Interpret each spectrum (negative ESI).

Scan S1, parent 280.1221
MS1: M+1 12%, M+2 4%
126.128:9[C8H16N-] 172.134:100[C9H18NO2-] 280.122:16[C11H22NO5S- precursor]
The ion is C11H22NO5S-. Class: Fatty Acyls. RT 0.5 min. Collision energy 30.

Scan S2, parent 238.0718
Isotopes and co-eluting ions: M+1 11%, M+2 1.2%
61.987:1 165.055:1[C9H9O3- (loss of C2H3NO2)] 180.079:4[C10H12O3-•] 181.001:1 192.079:3 194.082:1 208.074:4 238.072:100[C11H12NO5- precursor]
The ion is best explained as C11H12NO5-. RT 0.4 min. Collision energy 30.

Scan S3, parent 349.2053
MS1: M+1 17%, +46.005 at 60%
79.956:29 80.964:29[HO3S-] 96.959:98[HO4S-] 165.978:13 255.233:61 266.151:40 271.098:27 307.122:44 319.155:100[C15H27O5S- (loss of C2H6)] 335.153:42
The ion is C17H33O5S-. Another ion of the same compound would help confirm this. RT 0.5 min. Collision energy 30.

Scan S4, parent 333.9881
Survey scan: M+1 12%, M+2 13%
96.959:10[HO4S-] 150.001:3 165.978:100[C7H4NS2-] 167.001:9[C4H7O5S-] 333.988:37[C11H12NO5S3- precursor]
Ion C11H12NO5S3-, likely [M-H]- of C11H13NO5S3; structure open. Class: Benzothiazoles. RT 0.5 min. Collision energy 30.
Structure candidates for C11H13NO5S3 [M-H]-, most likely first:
O=S(=O)(O)OCCOCCSc1nc2ccccc2s1 (in silico) 0.11
something else 0.89

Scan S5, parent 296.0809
165.981:2 172.133:5[C9H18NO2-] 188.111:100
The ion is C10H18NO7S-. Another ion of the same compound would help confirm this. RT 0.5 min. Collision energy 30.

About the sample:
Organism or sample type: Mus musculus
MS platform: Thermo Q Exactive HF-X Orbitrap
Preparation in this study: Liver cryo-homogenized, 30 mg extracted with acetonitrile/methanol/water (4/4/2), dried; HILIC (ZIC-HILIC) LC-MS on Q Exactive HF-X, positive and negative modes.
Sample: genotype: wild type; material: Liver; method: HILIC negative mode; treatment: fed (control); extract: acetonitrile/methanol/water 4/4/2
Dataset: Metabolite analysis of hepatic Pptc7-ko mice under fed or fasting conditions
